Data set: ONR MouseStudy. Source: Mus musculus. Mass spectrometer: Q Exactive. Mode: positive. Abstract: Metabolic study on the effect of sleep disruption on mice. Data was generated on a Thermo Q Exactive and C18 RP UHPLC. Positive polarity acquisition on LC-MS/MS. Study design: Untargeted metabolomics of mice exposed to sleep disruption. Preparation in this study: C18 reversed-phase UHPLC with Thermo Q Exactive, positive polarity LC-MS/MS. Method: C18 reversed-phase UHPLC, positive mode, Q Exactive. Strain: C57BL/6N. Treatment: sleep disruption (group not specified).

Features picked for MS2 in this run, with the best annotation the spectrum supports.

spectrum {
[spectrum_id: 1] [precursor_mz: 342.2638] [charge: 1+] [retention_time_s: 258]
	85.0285[100] "C4H5O2+"
	342.2639[40] "precursor"
	283.1898[12] "C16H27O4+ (C3H9N lost)"
	60.0812[9] "C3H10N+"
	181.1586[5] "C12H21O+"
	86.0317[4]
	157.0496[4] "C7H9O4+"
	144.1019[3]
	163.1479[3]
	97.1012[2]
	83.0856[2]
	121.1011[2]
}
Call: Lipid: CAR 12:1 (C19H35NO4, [M+H]+). Double-bond position and branching are not determined.

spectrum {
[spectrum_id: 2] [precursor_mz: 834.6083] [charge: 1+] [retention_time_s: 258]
	355.2633[100] "C24H35O2+"
	373.2737[60] "C24H37O3+"
	356.2665[21]
	374.2771[13]
	426.3213[12] "C24H44NO5+"
	337.2524[6] "C24H33O+"
	245.1534[4] "C16H21O2+"
	319.2412[4] "C24H31+"
	213.1636[4] "C16H21+"
	391.2843[4]
	159.1169[3]
	427.3251[2]
	227.1438[2]
}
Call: Ion formula C48H84NO10+; adduct and structure open.

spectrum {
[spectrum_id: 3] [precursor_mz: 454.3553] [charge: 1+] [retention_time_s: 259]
	85.0285[100] "C4H5O2+"
	95.0855[61] "C7H11+"
	159.1169[46] "C12H15+"
	107.0855[42] "C8H11+"
	121.1011[41] "C9H13+"
	81.0700[38] "C6H9+"
	109.1011[38] "C8H13+"
	119.0854[37] "C9H11+"
	149.1324[36] "C11H17+"
	133.1012[34] "C10H13+"
	147.1167[33] "C11H15+"
	161.1325[32] "C12H17+"
	145.1011[30] "C11H13+"
	60.0812[30]
	105.0698[27] "C8H9+"
	173.1324[27] "C13H17+"
	93.0699[26] "C7H9+"
	135.1168[26] "C10H15+"
	111.0804[23] "C7H11O+"
	189.1637[22] "C14H21+"
	187.1482[21] "C14H19+"
	175.1480[21] "C13H19+"
}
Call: Ion formula C26H48NO5+; adduct and structure open.

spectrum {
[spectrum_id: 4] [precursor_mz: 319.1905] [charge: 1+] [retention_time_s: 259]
	165.0910[100] "C10H13O2+"
	316.6588[27]
	203.1066[23] "C13H15O2+"
	301.1790[22] "C19H25O3+ (H2O lost)"
	283.1687[20] "C19H23O2+ (2 H2O lost)"
	149.0963[13] "C10H13O+"
	317.1603[10]
	305.1502[9]
	166.0938[9]
	177.0914[9] "C11H13O2+"
	189.0911[9] "C12H13O2+"
	121.1010[7] "C9H13+"
	107.0854[7] "C8H11+"
	125.0956[7] "C8H13O+"
	95.0855[6] "C7H11+"
	109.1010[5] "C8H13+"
	302.1816[5]
	93.0700[5] "C7H9+"
	137.0959[4] "C9H13O+"
	255.1745[4] "C18H23O+ (CH2O2 + H2O lost)"
	273.1480[4] "C17H21O3+ (C2H6O lost)"
	191.1063[4] "C12H15O2+"
}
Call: Ion formula C19H27O4+; adduct and structure open.

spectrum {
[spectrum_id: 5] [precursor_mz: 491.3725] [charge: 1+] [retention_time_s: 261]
	95.0856[100] "C7H11+"
	159.1169[96] "C12H15+"
	161.1326[86] "C12H17+"
	119.0855[75] "C9H11+"
	175.1482[75] "C13H19+"
	173.1325[72] "C13H17+"
	189.1638[69] "C14H21+"
	121.1011[69] "C9H13+"
	107.0855[66] "C8H11+"
	133.1012[65] "C10H13+"
	147.1168[63] "C11H15+"
	145.1012[63] "C11H13+"
	109.1013[62] "C8H13+"
	397.3100[61]
	473.3627[57] "C30H49O4+ (H2O lost)"
	187.1481[54] "C14H19+"
	149.1325[54] "C11H17+"
	81.0701[52] "C6H9+"
	105.0698[49] "C8H9+"
	207.1742[48] "C14H23O+"
	135.1167[48] "C10H15+"
	201.1637[48]
}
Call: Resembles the [M+H]+ spectrum of Protopanaxatriol (CC(C)=CCCC(C)(O)C1CCC2(C)C1C(O)CC1C3(C)CCC(O)C(C)(C)C3C(O)CC12C, m/z 477.3938); the precursor differs by +O -H2. 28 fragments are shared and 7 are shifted. Likely C30H50O5, observed as [M+H]+. The scaffold is a hypothesis.

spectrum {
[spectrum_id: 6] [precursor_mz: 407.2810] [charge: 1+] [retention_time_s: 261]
	353.2476[100] "C24H33O2+ (3 H2O lost)"
	335.2367[53] "C24H31O+ (H8O4 lost)"
	95.0855[51] "C7H11+"
	407.2803[43] "precursor"
	93.0699[39] "C7H9+"
	107.0855[35] "C8H11+"
	371.2585[33] "C24H35O3+ (2 H2O lost)"
	81.0701[33] "C6H9+"
	354.2503[29]
	343.2631[28] "C23H35O2+ (CH2O2 + H2O lost)"
	121.1011[25] "C9H13+"
	159.1169[25] "C12H15+"
	147.1168[24] "C11H15+"
	135.1169[24] "C10H15+"
	109.1013[23] "C8H13+"
	133.1011[21] "C10H13+"
	389.2704[19] "C24H37O4+ (H2O lost)"
	307.2411[19] "C23H31+"
	119.0855[19] "C9H11+"
	105.0699[18] "C8H9+"
	145.1009[18] "C11H13+"
	161.1323[18] "C12H17+"
}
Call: Likely formula C24H38O5 ([M+H]+, ion C24H39O5+). Class: Steroids and steroid derivatives.
Chance of each structure for C24H38O5 [M+H]+: CC(CCC(=O)O)C1CCC2C3C(=O)C(O)C4CC(O)CCC4(C)C3CCC12C (14%); 3alpha,12beta-Dihydroxy-11-oxo-5beta-cholan-24-oic Acid, CC(CCC(=O)O)C1CCC2C3CCC4CC(O)CCC4(C)C3C(=O)C(O)C12C (6%); 7-Ketodeoxycholic acid, CC(CCC(=O)O)C1CCC2C3C(=O)CC4CC(O)CCC4(C)C3CC(O)C12C (4%); CC(CCC(=O)O)C1CCC2C3CCC4CC(O)CCC4(C)C3CC(=O)OC12C (4%); other (72%)

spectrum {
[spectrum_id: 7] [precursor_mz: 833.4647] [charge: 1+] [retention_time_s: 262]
	833.4649[100] "precursor"
	245.0631[48] "C8H14NaO7+"
	359.0949[38] "C13H20NaO10+"
	377.1060[32]
	205.0707[8] "C8H13O6+"
	109.0283[8] "C6H5O2+"
	127.0387[7] "C6H7O3+"
	85.0286[7] "C4H5O2+"
	145.0498[6] "C6H9O4+"
	246.0665[4]
	360.0994[3]
	97.0286[3] "C5H5O2+"
	69.0338[3] "C4H5O+"
	227.0528[2] "C8H12NaO6+"
	345.4218[2]
	378.1107[2]
	110.0318[2]
	97.0714[2]
	335.1801[2]
	702.9120[2]
	116.1284[2]
	187.0608[2]
}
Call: Likely formula C43H70O14 ([M+Na]+, ion C43H70NaO14+). Class: Prenol lipids.

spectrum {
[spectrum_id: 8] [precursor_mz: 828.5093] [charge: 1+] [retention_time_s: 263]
	205.0706[100] "C8H13O6+"
	109.0284[88] "C6H5O2+"
	127.0389[71] "C6H7O3+"
	85.0285[46] "C4H5O2+"
	145.0495[39] "C6H9O4+"
	97.0284[35] "C5H5O2+"
	187.0600[21] "C8H11O5+"
	69.0338[17] "C4H5O+"
	169.0495[13] "C8H9O4+"
	99.0440[10] "C5H7O2+"
	439.3572[10] "C30H47O2+"
	457.3674[7] "C30H49O3+"
	139.0388[6] "C7H7O3+"
	206.0741[6]
	421.3464[6] "C30H45O+"
	81.0336[5] "C5H5O+"
	95.0855[5] "C7H11+"
	189.1638[5] "C14H21+"
	207.1743[4] "C14H23O+"
	110.0317[4]
	177.1637[4]
	61.0288[4]
}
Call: Likely formula C43H70O14 ([M+NH4]+, ion C43H74NO14+). Class: Prenol lipids.

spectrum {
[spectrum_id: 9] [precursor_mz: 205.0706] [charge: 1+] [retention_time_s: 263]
	85.0285[100] "C4H5O2+"
	109.0284[41] "C6H5O2+ (C2H8O4 lost)"
	127.0389[36] "C6H7O3+ (C2H6O3 lost)"
	69.0338[22] "C4H5O+"
	97.0284[16] "C5H5O2+"
	61.0289[14] "C2H5O2+"
	145.0495[8] "C6H9O4+ (C2H4O2 lost)"
	99.0440[8] "C5H7O2+"
	81.0336[6] "C5H5O+"
	86.0318[5]
	110.0317[3]
	128.0423[3]
	139.0388[2]
}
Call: Ion formula C8H13O6+; adduct and structure open.

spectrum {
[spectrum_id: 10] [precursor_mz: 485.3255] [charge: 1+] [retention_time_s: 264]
	187.1480[100] "C14H19+"
	95.0855[86] "C7H11+"
	173.1325[82] "C13H17+"
	201.1636[70] "C15H21+"
	159.1169[67] "C12H15+"
	161.1325[66] "C12H17+"
	119.0855[63] "C9H11+"
	175.1480[60] "C13H19+"
	145.1011[60] "C11H13+"
	233.1535[59] "C15H21O2+"
	107.0855[58] "C8H11+"
	109.1012[58] "C8H13+"
	121.1011[57] "C9H13+"
	147.1167[52] "C11H15+"
	133.1011[43] "C10H13+"
	421.3101[43] "C29H41O2+ (CH2O2 + H2O lost)"
	199.1480[37] "C15H19+"
	247.1691[36]
	163.1481[36] "C12H19+"
	81.0700[35] "C6H9+"
	135.1167[34] "C10H15+"
	189.1636[34] "C14H21+"
}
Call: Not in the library, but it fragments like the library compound (C=C(C)C1CCC2(C(=O)O)CCC3(C)C(CCC4C5(C)CCC(=O)C(C)(C)C5C(O)CC43C)C12) offset by +13.9793 = +O -H2. 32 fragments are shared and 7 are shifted. So [M+H]+ of C30H44O5. Likely change: CH2 oxidized to a carbonyl. The formula is firmer than the structure.

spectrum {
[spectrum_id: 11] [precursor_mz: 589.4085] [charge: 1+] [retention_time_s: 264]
	95.0855[100] "C7H11+"
	421.3466[76] "C30H45O+"
	109.1012[60] "C8H13+"
	201.1639[60] "C15H21+"
	73.0287[57] "C3H5O2+"
	439.3565[56] "C30H47O2+"
	149.1325[54] "C11H17+"
	135.1168[52] "C10H15+"
	107.0855[51] "C8H11+"
	121.1012[50] "C9H13+"
	147.1168[48] "C11H15+"
	133.1012[44] "C10H13+"
	161.1326[44] "C12H17+"
	189.1636[44] "C14H21+"
	175.1481[44] "C13H19+"
	119.0854[42] "C9H11+"
	159.1171[37] "C12H15+"
	81.0700[36] "C6H9+"
	203.1796[34] "C15H23+"
	163.1481[34] "C12H19+"
	173.1325[34] "C13H17+"
	177.1635[32] "C13H21+"
}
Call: Ion formula C35H57O7+; adduct and structure open. Class: Prenol lipids.

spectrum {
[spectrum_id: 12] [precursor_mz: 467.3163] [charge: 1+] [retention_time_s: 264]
	95.0855[100] "C7H11+"
	173.1325[96] "C13H17+"
	187.1481[96] "C14H19+"
	201.1637[87] "C15H21+"
	175.1480[84] "C13H19+"
	119.0855[81] "C9H11+"
	145.1011[78] "C11H13+"
	159.1169[78] "C12H15+"
	421.3104[68] "C29H41O2+ (CH2O2 lost)"
	467.3157[67] "precursor"
	107.0855[65] "C8H11+"
	147.1168[60] "C11H15+"
	121.1011[57] "C9H13+"
	161.1325[56] "C12H17+"
	109.1012[52] "C8H13+"
	199.1481[51] "C15H19+"
	449.3048[49] "C30H41O3+ (H2O lost)"
	221.1537[48]
	133.1011[48] "C10H13+"
	185.1324[46] "C14H17+"
	81.0700[44] "C6H9+"
	233.1537[38]
}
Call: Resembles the [M+H-H2O]+ spectrum of Asiatic Acid (CC1CCC2(C(=O)O)CCC3(C)C(=CCC4C5(C)CC(O)C(O)C(C)(CO)C5CCC43C)C2C1C, m/z 471.3469); the precursor differs by -H4. 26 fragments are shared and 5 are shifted. Ion formula C30H43O4+. The formula is firmer than the structure.

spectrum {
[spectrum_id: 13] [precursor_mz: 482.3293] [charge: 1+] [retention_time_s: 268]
	75.0266[100] "C3H7S+"
	428.2981[60] "C27H42NOS+ (3 H2O lost)"
	337.2522[28] "C24H33O+"
	92.0528[27] "C3H10NS+"
	429.3013[21]
	319.2416[16] "C24H31+"
	174.0947[14] "C8H16NOS+"
	209.1325[13] "C16H17+"
	213.1637[11] "C16H21+"
	446.3088[9] "C27H44NO2S+ (2 H2O lost)"
	227.1436[9] "C16H19O+"
	227.1790[8] "C17H23+"
	338.2554[7]
	199.1483[6] "C15H19+"
	320.2440[5]
	159.1169[5] "C12H15+"
	241.1950[4] "C18H25+"
	147.1170[4]
	107.0856[4]
	380.2943[4]
	95.0855[4]
	225.1638[3]
}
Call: Ion formula C27H48NO4S+; adduct and structure open. Class: Steroids and steroid derivatives.

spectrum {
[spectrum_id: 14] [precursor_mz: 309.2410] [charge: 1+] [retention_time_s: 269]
	277.2158[100] "C18H29O2+ (CH4O lost)"
	71.0858[73] "C5H11+"
	99.0805[67] "C6H11O+"
	81.0700[52] "C6H9+"
	67.0546[52] "C5H7+"
	93.0700[46] "C7H9+"
	111.0804[45] "C7H11O+"
	151.1118[43] "C10H15O+"
	107.0856[42] "C8H11+"
	125.0961[41] "C8H13O+"
	95.0856[38] "C7H11+"
	97.1013[35] "C7H13+"
	135.1169[34] "C10H15+"
	109.1013[34] "C8H13+"
	113.0960[31] "C7H13O+"
	161.1325[29] "C12H17+"
	278.2193[28]
	69.0702[28] "C5H9+"
	83.0857[28] "C6H11+"
	147.1168[26] "C11H15+"
	163.1118[26] "C11H15O+"
	79.0543[26] "C6H7+"
}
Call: Ion formula C19H33O3+; adduct and structure open.

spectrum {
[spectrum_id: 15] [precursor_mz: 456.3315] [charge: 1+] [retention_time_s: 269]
	85.0285[100] "C4H5O2+"
	456.3317[95] "precursor"
	60.0812[30] "C3H10N+"
	121.1011[24] "C9H13+"
	135.1167[18] "C10H15+"
	277.2157[18] "C18H29O2+"
	95.0855[10] "C7H11+"
	81.0700[10] "C6H9+"
	379.2478[8] "C22H35O5+ (C3H11NO lost)"
	144.1019[8] "C7H14NO2+"
	93.0699[8] "C7H9+"
	107.0855[7] "C8H11+"
	67.0545[7] "C5H7+"
	149.1325[7] "C11H17+"
	83.0856[6] "C6H11+"
	109.1012[6] "C8H13+"
	147.1167[6] "C11H15+"
	133.1011[5] "C10H13+"
	69.0702[5] "C5H9+"
	79.0544[5] "C6H7+"
	361.2369[4] "C22H33O4+ (C3H13NO2 lost)"
	86.0318[4]
}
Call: CAR 18:2;O2, C25H45NO6, [M+H]+; acylcarnitine by its class-specific fragments.

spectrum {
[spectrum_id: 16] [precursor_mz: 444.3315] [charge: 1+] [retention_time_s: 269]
	85.0285[100] "C4H5O2+"
	444.3318[82] "precursor"
	301.2366[23] "C17H33O4+"
	60.0812[20] "C3H10N+"
	95.0856[11] "C7H11+"
	109.1013[9] "C8H13+"
	81.0701[9] "C6H9+"
	219.2105[7] "C16H27+"
	425.2194[7]
	144.1018[6] "C7H14NO2+"
	121.1013[6] "C9H13+"
	135.1166[6] "C10H15+"
	107.0858[6] "C8H11+"
	305.0177[5]
	237.2211[5] "C16H29O+"
	123.1168[5] "C9H15+"
	83.0856[5] "C6H11+"
	97.1015[4] "C7H13+"
	149.1325[4] "C11H17+"
	302.2397[4]
	67.0546[4] "C5H7+"
	147.1169[4]
}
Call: Level 3: CAR 17:1;O2 | C24H45NO6 | [M+H]+. The places of the oxygens and of any double bond are not determined.

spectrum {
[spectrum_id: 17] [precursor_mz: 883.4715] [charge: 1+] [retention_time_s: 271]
	231.0499[100] "C9H11O7+"
	127.0390[61] "C6H7O3+"
	423.3623[50] "C30H47O+"
	95.0856[36] "C7H11+"
	141.0181[36] "C6H5O4+"
	203.1793[35] "C15H23+"
	85.0285[35] "C4H5O2+"
	159.0290[33] "C6H7O5+"
	249.0605[32] "C9H13O8+"
	69.0338[31] "C4H5O+"
	109.1012[31] "C8H13+"
	97.0285[31] "C5H5O2+"
	441.3713[30] "C30H49O2+"
	145.0496[30] "C6H9O4+"
	217.1953[21] "C16H25+"
	189.1639[20] "C14H21+"
	135.1166[18] "C10H15+"
	177.1642[18] "C13H21+"
	161.1323[18] "C12H17+"
	424.3657[18]
	215.1796[17] "C16H23+"
	109.0282[17] "C6H5O2+"
}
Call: Ion formula C45H71O17+; adduct and structure open.

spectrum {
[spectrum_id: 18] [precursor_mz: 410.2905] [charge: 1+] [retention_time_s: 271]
	410.2908[100] "precursor"
	189.1637[31] "C14H21+"
	109.1012[30] "C8H13+"
	67.0546[28] "C5H7+"
	60.0812[21] "C3H10N+"
	119.0855[20] "C9H11+"
	133.1011[19] "C10H13+"
	85.0285[18] "C4H5O2+"
	81.0700[12] "C6H9+"
	99.0804[10] "C6H11O+"
	95.0855[10] "C7H11+"
	91.0542[10] "C7H7+"
	107.0855[9] "C8H11+"
	144.1018[8] "C7H14NO2+"
	93.0699[8] "C7H9+"
	71.0858[8] "C5H11+"
	121.1011[7] "C9H13+"
	147.1167[7] "C11H15+"
	123.1167[6] "C9H15+"
	207.1742[6] "C14H23O+"
	79.0543[5] "C6H7+"
	85.0649[5] "C5H9O+"
}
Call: Fragments are those of a acylcarnitine. Mass fits CAR 16:3;O, C23H39NO5, as [M+H]+.

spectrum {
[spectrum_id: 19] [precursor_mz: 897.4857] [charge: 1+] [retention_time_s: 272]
	127.0389[100] "C6H7O3+"
	109.0284[43] "C6H5O2+"
	291.0704[28] "C11H15O9+"
	187.0600[22] "C8H11O5+"
	231.0500[20] "C9H11O7+"
	85.0285[19] "C4H5O2+"
	97.0284[17] "C5H5O2+"
	213.0393[15] "C9H9O6+"
	129.0184[10] "C5H5O4+"
	69.0338[9] "C4H5O+"
	81.0337[9] "C5H5O+"
	147.0287[9] "C5H7O5+"
	273.0597[7] "C11H13O8+"
	105.0181[7] "C3H5O4+"
	169.0494[7] "C8H9O4+"
	87.0076[6] "C3H3O3+"
	128.0423[6]
	99.0440[5] "C5H7O2+"
	95.0855[5] "C7H11+"
	439.3550[4] "C30H47O2+"
	219.1747[4]
	135.1167[3]
}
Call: Ion formula C46H73O17+; adduct and structure open.

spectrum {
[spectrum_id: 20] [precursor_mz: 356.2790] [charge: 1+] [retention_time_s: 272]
	85.0285[100] "C4H5O2+"
	167.1066[67] "C10H15O2+"
	356.2800[57] "precursor"
	231.1046[42]
	95.0855[23] "C7H11+"
	161.1329[23] "C12H17+"
	81.0702[21] "C6H9+"
	109.1009[21] "C8H13+"
	121.1015[18] "C9H13+"
	60.0813[18] "C3H10N+"
	147.1167[17] "C11H15+"
	90.9768[15]
	107.0853[15] "C8H11+"
	297.2053[15] "C17H29O4+ (C3H9N lost)"
	93.0701[14] "C7H9+"
	119.0856[12] "C9H11+"
	83.0857[12] "C6H11+"
	237.1119[12]
	135.1164[11] "C10H15+"
	175.1483[11] "C13H19+"
	275.1999[11] "C18H27O2+ (C2H11NO2 lost)"
	85.0648[10] "C5H9O+"
}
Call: CAR 13:1, C20H37NO4, [M+H]+; acylcarnitine by its class-specific fragments. Double-bond position and branching are not determined.

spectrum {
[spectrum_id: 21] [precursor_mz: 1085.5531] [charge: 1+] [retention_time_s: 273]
	145.0495[100] "C6H9O4+"
	423.3619[89] "C30H47O+"
	127.0390[57] "C6H7O3+"
	85.0285[50] "C4H5O2+"
	141.0182[44] "C6H5O4+"
	203.1793[30] "C15H23+"
	405.3510[29] "C30H45+"
	201.1636[28] "C15H21+"
	95.0856[28] "C7H11+"
	217.1951[27] "C16H25+"
	424.3657[23]
	109.1012[22] "C8H13+"
	189.1639[21] "C14H21+"
	177.1638[21] "C13H21+"
	163.0599[20] "C6H11O5+"
	101.0233[18] "C4H5O3+"
	175.1487[16] "C13H19+"
	149.1325[15] "C11H17+"
	147.1170[15] "C11H15+"
	91.0389[13] "C3H7O3+"
	97.0283[13] "C5H5O2+"
	187.1487[13] "C14H19+"
}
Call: Ion formula C54H85O22+; adduct and structure open.

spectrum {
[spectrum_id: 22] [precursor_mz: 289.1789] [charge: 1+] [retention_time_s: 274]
	191.1066[100] "C12H15O2+ (C6H10O lost)"
	151.0754[94] "C9H11O2+"
	163.0754[40] "C10H11O2+"
	271.1685[21] "C18H23O2+ (H2O lost)"
	177.0909[20] "C11H13O2+"
	192.1105[16]
	289.1786[16] "precursor"
	203.1063[16] "C13H15O2+ (C5H10O lost)"
	95.0855[13] "C7H11+"
	81.0701[13] "C6H9+"
	189.0908[13] "C12H13O2+"
	109.1013[11] "C8H13+"
	135.0804[10] "C9H11O+"
	152.0792[9]
	215.1066[7] "C14H15O2+ (C4H10O lost)"
	205.1220[7] "C13H17O2+ (C5H8O lost)"
	272.1727[6]
	139.1119[6] "C9H15O+"
	151.1117[6] "C10H15O+"
	93.0699[6] "C7H9+"
	69.0703[6] "C5H9+"
	90.9765[6]
}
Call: Ion formula C18H25O3+; adduct and structure open.

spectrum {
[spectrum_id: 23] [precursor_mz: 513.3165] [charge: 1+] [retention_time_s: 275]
	513.3177[100] "precursor"
	95.0855[36] "C7H11+"
	109.1011[29] "C8H13+"
	121.1011[19] "C9H13+"
	163.1481[17] "C12H19+"
	107.0855[16] "C8H11+"
	81.0700[16] "C6H9+"
	149.1324[14] "C11H17+"
	135.1168[13] "C10H15+"
	161.1325[13] "C12H17+"
	327.1920[13] "C19H28NaO3+"
	159.1168[12] "C12H15+"
	119.0854[12] "C9H11+"
	111.0803[12] "C7H11O+"
	133.1011[11] "C10H13+"
	173.1328[11] "C13H17+"
	203.1796[11] "C15H23+"
	453.3368[11]
	175.1484[11] "C13H19+"
	147.1166[11] "C11H15+"
	123.1168[9] "C9H15+"
	93.0698[9] "C7H9+"
}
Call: Likely formula C29H46O6 ([M+Na]+, ion C29H46NaO6+).
Chance of each structure for C29H46O6 [M+Na]+: C=C(C)C(CC(O)C(C)(O)C1CCC2C3=CC(=O)C4CC(O)C(O)CC4(C)C3CCC21C)C(C)O (11%); other (89%)

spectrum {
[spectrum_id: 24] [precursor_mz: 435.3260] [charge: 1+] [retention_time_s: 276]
	189.1637[100] "C14H21+"
	201.1636[56] "C15H21+"
	187.1480[51] "C14H19+"
	435.3265[49] "precursor"
	109.1012[40] "C8H13+"
	95.0855[36] "C7H11+"
	159.1168[31] "C12H15+"
	145.1011[30] "C11H13+"
	119.0855[27] "C9H11+"
	199.1480[25] "C15H19+"
	133.1011[24] "C10H13+"
	173.1324[23] "C13H17+"
	213.1637[21] "C16H21+"
	147.1168[21] "C11H15+"
	161.1324[21] "C12H17+"
	107.0855[21] "C8H11+"
	203.1794[20] "C15H23+"
	81.0700[19] "C6H9+"
	121.1011[19] "C9H13+"
	215.1795[17] "C16H23+"
	175.1481[16] "C13H19+"
	185.1324[15] "C14H17+"
}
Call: Ion formula C30H43O2+; adduct and structure open.

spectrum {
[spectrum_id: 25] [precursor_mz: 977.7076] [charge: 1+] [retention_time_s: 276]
	453.3362[100] "C30H45O3+"
	95.0855[82] "C7H11+"
	109.1012[78] "C8H13+"
	149.1325[61] "C11H17+"
	471.3466[55] "C30H47O4+"
	203.1794[52] "C15H23+"
	189.1636[46] "C14H21+"
	121.1010[42] "C9H13+"
	135.1167[40] "C10H15+"
	163.1481[40] "C12H19+"
	161.1324[40] "C12H17+"
	177.1637[39] "C13H21+"
	107.0855[37] "C8H11+"
	175.1480[37] "C13H19+"
	201.1635[36] "C15H21+"
	81.0700[34] "C6H9+"
	133.1011[33] "C10H13+"
	147.1168[32] "C11H15+"
	233.1536[31] "C15H21O2+"
	159.1168[31] "C12H15+"
	187.1480[31] "C14H19+"
	173.1325[30] "C13H17+"
}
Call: Ion formula C60H97O10+; adduct and structure open.
